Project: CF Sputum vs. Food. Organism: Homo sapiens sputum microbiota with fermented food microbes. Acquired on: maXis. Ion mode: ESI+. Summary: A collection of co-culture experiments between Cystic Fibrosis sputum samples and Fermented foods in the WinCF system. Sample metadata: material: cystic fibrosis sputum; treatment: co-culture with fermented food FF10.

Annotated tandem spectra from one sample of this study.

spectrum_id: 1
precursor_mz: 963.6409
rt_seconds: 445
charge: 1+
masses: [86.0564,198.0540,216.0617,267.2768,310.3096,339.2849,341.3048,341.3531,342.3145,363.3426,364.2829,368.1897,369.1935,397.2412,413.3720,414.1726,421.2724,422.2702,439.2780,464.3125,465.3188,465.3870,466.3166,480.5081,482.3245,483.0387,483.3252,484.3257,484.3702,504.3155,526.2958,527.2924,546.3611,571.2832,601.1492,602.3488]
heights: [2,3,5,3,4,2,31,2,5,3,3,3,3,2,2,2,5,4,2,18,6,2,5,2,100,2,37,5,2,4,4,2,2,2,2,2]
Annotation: The ion is C46H97N2O14P2+. Estimated probability 0.95.
Assigned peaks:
482.3245: C23H49NO7P+
466.3166: C26H44NO6+
464.3125: C23H47NO6P+
422.2702: C27H36NO3+
342.3145: C24H40N+
341.3048: C21H41O3+

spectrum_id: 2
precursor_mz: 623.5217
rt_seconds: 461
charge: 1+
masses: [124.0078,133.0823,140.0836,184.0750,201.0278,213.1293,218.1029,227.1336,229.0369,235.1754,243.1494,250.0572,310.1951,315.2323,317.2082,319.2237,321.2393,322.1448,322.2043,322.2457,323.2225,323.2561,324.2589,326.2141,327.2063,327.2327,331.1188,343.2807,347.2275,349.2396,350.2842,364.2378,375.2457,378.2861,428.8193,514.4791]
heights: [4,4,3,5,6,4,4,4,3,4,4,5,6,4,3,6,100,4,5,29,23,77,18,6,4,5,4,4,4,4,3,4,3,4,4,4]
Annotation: The ion is C36H72NaO6+. Estimated probability 0.94.
Assigned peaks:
323.2561: C18H36NaO3+
321.2393: C18H34NaO3+

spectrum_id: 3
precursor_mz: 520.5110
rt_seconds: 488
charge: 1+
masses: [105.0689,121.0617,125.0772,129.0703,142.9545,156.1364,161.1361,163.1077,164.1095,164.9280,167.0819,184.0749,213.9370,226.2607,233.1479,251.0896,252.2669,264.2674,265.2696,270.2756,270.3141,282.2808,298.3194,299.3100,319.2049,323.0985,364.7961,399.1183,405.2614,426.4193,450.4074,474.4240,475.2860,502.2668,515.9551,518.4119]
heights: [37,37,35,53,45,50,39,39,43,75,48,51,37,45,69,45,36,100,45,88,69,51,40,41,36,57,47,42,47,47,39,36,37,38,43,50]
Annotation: Lipid: Cer 18:1;O2/16:0 (C34H67NO3, [M+H-H2O]+). Double-bond positions are not determined.
Assigned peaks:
282.2808: C18H36NO+
129.0703: C10H9+

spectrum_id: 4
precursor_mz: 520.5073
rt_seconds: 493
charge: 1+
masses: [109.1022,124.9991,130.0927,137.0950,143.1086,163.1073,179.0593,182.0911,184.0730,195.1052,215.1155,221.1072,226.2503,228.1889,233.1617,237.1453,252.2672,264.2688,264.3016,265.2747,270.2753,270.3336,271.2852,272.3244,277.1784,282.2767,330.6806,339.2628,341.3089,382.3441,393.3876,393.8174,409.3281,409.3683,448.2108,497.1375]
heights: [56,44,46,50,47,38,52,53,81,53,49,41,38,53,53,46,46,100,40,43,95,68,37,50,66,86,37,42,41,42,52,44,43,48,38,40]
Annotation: [M+H-H2O]+ of Cer 18:1;O2/16:0, C34H67NO3 (rule-based lipid annotation). Double-bond positions are not determined.
Assigned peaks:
264.2688: C18H34N+
109.1022: C8H13+

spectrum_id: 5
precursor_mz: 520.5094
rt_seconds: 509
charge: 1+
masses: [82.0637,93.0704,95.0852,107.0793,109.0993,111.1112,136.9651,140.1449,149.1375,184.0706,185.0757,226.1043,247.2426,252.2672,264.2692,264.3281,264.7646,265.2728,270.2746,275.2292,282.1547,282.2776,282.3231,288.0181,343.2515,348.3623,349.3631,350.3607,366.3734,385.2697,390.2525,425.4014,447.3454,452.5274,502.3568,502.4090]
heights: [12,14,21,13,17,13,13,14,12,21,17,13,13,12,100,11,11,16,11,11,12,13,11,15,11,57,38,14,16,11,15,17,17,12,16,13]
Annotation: Fragments are those of a ceramide. Mass fits Cer 18:1;O2/16:0, C34H67NO3, as [M+H-H2O]+.
Assigned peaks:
366.3734: C24H48NO+
348.3623: C24H46N+
264.2692: C18H34N+
247.2426: C18H31+
95.0852: C7H11+
93.0704: C7H9+

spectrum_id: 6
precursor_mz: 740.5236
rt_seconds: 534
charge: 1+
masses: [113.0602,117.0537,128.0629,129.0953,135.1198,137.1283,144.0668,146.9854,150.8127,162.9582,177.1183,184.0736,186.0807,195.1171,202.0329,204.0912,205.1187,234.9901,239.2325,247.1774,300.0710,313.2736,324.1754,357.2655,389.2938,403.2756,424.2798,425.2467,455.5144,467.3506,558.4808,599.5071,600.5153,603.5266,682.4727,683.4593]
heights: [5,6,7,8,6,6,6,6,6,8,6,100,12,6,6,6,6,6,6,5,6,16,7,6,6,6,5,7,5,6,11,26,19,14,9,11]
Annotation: The ion is C41H75NO8P+. Estimated probability 0.97.
Assigned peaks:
600.5153: C35H71NO4P+
599.5071: C39H67O4+
467.3506: C24H52O6P+
425.2467: C23H38O5P+
357.2655: C20H37O5+
324.1754: C24H22N+
313.2736: C19H37O3+
195.1171: C15H15+
113.0602: C6H9O2+

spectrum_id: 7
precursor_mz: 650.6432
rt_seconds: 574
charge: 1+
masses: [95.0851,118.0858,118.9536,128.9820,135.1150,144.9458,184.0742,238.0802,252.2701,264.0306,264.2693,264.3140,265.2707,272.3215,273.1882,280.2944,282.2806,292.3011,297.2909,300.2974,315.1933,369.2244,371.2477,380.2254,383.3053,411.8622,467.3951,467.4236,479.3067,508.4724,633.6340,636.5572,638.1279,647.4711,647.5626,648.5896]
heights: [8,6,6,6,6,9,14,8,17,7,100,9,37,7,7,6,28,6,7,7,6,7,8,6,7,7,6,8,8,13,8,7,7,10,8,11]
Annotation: Lipid: Cer 18:1;O2/24:0 (C42H83NO3, [M+H]+). Double-bond positions are not determined.
Assigned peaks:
508.4724: C32H62NO3+
292.3011: C20H38N+
282.2806: C18H36NO+
264.2693: C18H34N+
252.2701: C17H34N+
118.0858: C5H12NO2+
95.0851: C7H11+

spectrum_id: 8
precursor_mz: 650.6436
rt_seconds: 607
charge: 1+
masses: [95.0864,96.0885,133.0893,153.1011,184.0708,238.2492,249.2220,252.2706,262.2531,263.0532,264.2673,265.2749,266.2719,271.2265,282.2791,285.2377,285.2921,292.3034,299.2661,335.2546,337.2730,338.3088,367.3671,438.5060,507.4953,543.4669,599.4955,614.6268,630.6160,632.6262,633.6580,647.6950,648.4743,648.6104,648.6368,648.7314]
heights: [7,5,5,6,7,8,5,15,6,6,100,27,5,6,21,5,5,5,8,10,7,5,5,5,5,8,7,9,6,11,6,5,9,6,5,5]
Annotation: Cer 18:1;O2/24:0, C42H83NO3, [M+H]+; ceramide by its class-specific fragments.
Assigned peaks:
614.6268: C42H80NO+ (loss of 2 H2O)
438.5060: C30H64N+
337.2730: C21H37O3+
282.2791: C18H36NO+
271.2265: C16H31O3+
262.2531: C18H32N+
249.2220: C17H29O+
95.0864: C7H11+

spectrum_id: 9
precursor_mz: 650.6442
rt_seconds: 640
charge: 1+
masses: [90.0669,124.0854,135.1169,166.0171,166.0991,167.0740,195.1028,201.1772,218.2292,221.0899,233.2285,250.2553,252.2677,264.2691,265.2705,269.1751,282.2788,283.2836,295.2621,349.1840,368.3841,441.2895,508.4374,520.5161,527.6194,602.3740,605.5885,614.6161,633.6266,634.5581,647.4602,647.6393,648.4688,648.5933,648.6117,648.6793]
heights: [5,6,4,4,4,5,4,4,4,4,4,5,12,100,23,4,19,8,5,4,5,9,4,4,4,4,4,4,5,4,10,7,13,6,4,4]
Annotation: ceramide; Cer 18:1;O2/24:0; C42H83NO3; [M+H]+.
Assigned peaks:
282.2788: C18H36NO+
264.2691: C18H34N+
252.2677: C17H34N+
135.1169: C10H15+

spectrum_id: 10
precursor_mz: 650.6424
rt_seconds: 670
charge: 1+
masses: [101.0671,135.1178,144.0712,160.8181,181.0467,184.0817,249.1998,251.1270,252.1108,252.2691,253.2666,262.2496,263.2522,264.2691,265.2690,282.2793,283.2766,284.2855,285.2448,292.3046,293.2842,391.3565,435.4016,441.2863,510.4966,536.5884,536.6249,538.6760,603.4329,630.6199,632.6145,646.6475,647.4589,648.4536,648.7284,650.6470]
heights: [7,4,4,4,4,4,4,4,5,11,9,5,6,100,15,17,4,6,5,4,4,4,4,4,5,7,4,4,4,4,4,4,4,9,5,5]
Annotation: Cer 18:1;O2/24:0, C42H83NO3, [M+H]+; ceramide by its class-specific fragments. Double-bond positions are not determined.
Assigned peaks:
650.6470: C42H84NO3+ precursor
282.2793: C18H36NO+
264.2691: C18H34N+
252.2691: C17H34N+
135.1178: C10H15+

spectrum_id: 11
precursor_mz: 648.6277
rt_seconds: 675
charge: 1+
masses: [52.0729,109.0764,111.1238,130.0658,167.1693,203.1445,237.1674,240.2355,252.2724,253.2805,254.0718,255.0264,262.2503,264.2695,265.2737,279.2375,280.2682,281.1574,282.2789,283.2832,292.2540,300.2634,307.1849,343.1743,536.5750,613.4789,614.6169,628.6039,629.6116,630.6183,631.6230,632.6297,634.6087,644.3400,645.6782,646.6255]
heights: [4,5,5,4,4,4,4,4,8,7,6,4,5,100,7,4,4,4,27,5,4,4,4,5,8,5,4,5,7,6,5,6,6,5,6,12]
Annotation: [M+H]+ of Cer 18:1;O2/24:1, C42H81NO3 (rule-based lipid annotation). Double-bond positions are not determined.
Assigned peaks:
630.6183: C42H80NO2+ (loss of H2O)
536.5750: C36H74NO+
282.2789: C18H36NO+
264.2695: C18H34N+
130.0658: C9H8N+

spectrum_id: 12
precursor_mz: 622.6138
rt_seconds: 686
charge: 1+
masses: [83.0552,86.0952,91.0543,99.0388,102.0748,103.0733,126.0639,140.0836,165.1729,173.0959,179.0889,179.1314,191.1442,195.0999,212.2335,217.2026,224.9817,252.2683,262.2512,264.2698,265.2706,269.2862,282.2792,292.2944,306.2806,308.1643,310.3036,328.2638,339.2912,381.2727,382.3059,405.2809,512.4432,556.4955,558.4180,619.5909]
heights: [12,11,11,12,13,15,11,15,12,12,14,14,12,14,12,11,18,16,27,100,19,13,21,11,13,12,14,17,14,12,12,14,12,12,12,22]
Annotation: [M+H]+ of Cer 18:1;O2/22:0, C40H79NO3 (rule-based lipid annotation). Double-bond positions are not determined.
Assigned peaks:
339.2912: C21H39O3+
306.2806: C20H36NO+
282.2792: C18H36NO+
264.2698: C18H34N+
252.2683: C17H34N+
191.1442: C13H19O+
179.1314: C11H17NO+•
91.0543: C7H7+

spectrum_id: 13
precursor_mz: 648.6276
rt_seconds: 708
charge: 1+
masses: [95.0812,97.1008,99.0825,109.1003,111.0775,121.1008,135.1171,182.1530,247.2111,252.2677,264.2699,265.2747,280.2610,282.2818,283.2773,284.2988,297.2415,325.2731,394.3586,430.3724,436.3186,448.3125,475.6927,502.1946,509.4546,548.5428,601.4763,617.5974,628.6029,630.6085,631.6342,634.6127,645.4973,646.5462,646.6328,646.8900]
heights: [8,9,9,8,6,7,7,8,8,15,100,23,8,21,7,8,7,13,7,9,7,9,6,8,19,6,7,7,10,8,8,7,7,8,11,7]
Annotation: ceramide; Cer 18:1;O2/24:1; C42H81NO3; [M+H]+. Double-bond positions are not determined.
Assigned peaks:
634.6127: C41H80NO3+ (loss of CH2)
548.5428: C36H70NO2+
325.2731: C20H37O3+
297.2415: C18H33O3+
264.2699: C18H34N+
252.2677: C17H34N+
135.1171: C10H15+
121.1008: C9H13+
97.1008: C7H13+

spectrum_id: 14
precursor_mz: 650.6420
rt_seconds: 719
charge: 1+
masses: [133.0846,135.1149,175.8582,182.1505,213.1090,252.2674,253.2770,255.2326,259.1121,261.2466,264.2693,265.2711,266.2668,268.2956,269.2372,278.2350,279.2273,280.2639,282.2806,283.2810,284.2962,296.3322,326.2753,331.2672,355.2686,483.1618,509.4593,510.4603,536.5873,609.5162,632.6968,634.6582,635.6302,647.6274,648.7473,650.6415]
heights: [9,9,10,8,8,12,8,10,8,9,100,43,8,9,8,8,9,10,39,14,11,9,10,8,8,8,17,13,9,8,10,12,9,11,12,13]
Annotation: Cer 18:1;O2/24:0, C42H83NO3, [M+H]+; ceramide by its class-specific fragments. Double-bond positions are not determined.
Assigned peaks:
650.6415: C42H84NO3+ precursor
296.3322: C20H42N+
284.2962: C18H38NO+
282.2806: C18H36NO+
280.2639: C18H34NO+
264.2693: C18H34N+
255.2326: C16H31O2+

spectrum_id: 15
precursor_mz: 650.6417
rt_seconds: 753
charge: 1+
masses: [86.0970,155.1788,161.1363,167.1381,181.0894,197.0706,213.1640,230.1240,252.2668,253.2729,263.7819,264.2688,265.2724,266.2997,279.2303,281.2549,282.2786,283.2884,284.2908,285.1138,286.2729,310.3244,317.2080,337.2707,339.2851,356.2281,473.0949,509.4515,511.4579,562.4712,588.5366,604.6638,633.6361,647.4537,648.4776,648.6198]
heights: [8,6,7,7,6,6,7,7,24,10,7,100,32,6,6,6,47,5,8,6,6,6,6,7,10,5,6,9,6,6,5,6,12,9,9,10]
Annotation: Cer 18:1;O2/24:0, C42H83NO3, [M+H]+; ceramide by its class-specific fragments.
Assigned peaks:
282.2786: C18H36NO+
264.2688: C18H34N+
213.1640: C16H21+
155.1788: C11H23+
